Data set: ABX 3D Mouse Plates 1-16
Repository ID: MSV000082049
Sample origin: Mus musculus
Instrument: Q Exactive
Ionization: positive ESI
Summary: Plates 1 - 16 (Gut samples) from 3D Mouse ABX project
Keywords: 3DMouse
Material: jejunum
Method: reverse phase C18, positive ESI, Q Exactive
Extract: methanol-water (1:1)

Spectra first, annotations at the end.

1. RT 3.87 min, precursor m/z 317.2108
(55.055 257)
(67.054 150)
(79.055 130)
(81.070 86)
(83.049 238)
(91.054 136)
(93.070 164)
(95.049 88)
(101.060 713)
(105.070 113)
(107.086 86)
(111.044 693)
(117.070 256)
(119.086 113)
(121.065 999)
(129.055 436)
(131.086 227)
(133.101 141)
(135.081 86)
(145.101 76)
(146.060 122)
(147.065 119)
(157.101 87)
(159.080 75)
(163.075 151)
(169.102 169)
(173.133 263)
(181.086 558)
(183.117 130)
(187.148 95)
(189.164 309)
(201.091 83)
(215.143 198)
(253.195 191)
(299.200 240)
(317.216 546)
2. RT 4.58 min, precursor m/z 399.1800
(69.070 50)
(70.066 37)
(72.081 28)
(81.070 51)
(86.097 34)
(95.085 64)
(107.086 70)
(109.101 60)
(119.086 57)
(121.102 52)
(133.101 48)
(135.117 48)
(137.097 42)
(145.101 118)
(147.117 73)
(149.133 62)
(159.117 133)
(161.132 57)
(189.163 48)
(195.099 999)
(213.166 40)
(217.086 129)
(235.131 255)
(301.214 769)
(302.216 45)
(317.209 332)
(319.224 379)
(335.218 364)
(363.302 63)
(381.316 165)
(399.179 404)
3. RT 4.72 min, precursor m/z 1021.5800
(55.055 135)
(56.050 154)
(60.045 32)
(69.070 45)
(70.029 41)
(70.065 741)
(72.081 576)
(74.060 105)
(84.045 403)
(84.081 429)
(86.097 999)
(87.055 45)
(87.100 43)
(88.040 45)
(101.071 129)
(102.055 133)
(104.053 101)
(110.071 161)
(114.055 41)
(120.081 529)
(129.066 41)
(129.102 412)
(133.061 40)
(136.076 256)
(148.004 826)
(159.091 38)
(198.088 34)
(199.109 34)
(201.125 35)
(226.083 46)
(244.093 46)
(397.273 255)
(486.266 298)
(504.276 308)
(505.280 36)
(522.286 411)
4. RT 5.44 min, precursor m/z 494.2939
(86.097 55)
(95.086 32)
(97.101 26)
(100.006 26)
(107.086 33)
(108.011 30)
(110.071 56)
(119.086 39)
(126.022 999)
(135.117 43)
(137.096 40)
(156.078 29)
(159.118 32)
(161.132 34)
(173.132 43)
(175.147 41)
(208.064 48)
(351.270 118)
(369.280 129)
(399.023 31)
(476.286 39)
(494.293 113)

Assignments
1 (317.2108): Not annotated.
2 (399.1800): C18H32NaO6S+; most likely C18H32O6S as [M+Na]+. No structure assigned.
Annotated peaks: 399.179 precursor; 335.218 C18H32NaO4+ loss of O2S; 319.224 C18H32NaO3+ loss of SO3; 317.209 C18H30NaO3+ loss of H2O3S; 301.214 C18H30NaO2+ loss of H2O4S; 235.131 C12H20NaO3+; 195.099 C9H16NaO3+; 189.163 C14H21+; 161.132 C12H17+; 159.117 C12H15+; 149.133 C11H17+; 147.117 C11H15+; 145.101 C11H13+; 137.097 C9H13O+; 135.117 C10H15+; 133.101 C10H13+; 121.102 C9H13+; 119.086 C9H11+; 109.101 C8H13+; 107.086 C8H11+; 95.085 C7H11+; 81.070 C6H9+; 69.070 C5H9+
3 (1021.5800): Composition C52H90N2NaO12S2+; not identified further.
Annotated peaks: 136.076 C8H10NO+; 133.061 C4H9N2O3+; 129.066 C5H9N2O2+; 120.081 C8H10N+; 114.055 C5H8NO2+; 104.053 C4H10NS+; 102.055 C4H8NO2+; 101.071 C4H9N2O+; 88.040 C3H6NO2+; 87.055 C3H7N2O+; 86.097 C5H12N+; 84.081 C5H10N+; 84.045 C4H6NO+; 74.060 C3H8NO+; 72.081 C4H10N+; 70.065 C4H8N+; 70.029 C3H4NO+; 69.070 C5H9+; 56.050 C3H6N+; 55.055 C4H7+
Structure candidates for C26H45NO6S [2M+Na]+, most likely first: Taurodeoxycholic acid, CC(CCC(=O)NCCS(=O)(=O)O)C1CCC2C3CCC4CC(O)CCC4(C)C3CC(O)C12C 0.30; Taurochenodeoxycholic acid, CC(CCC(=O)NCCS(=O)(=O)O)C1CCC2C3C(O)CC4CC(O)CCC4(C)C3CCC12C 0.05; CC(CCC(=O)NCCS(=O)(=O)O)C1CCC2C1C(C)CC1C2C(O)CC2CC(O)CCC21C 0.04; none of these 0.61
4 (494.2939): Level 3: related to the [M+H-2H2O]+ ion of taurohyocholic acid, CC(CCC(=O)NCCS(=O)(=O)O)C1CCC2C3C(O)C(O)C4CC(O)CCC4(C)C3CCC12C, with +CH2 (+14.0157 Da). Ion formula C27H44NO5S+. Treat the relationship as a lead only.
Annotated peaks: 494.293 precursor; 369.280 C25H37O2+; 351.270 C25H35O+; 208.064 C7H14NO4S+; 161.132 C12H17+; 159.118 C12H15+; 137.096 C9H13O+; 135.117 C10H15+; 126.022 C2H8NO3S+; 119.086 C9H11+; 108.011 C2H6NO2S+; 107.086 C8H11+; 95.086 C7H11+
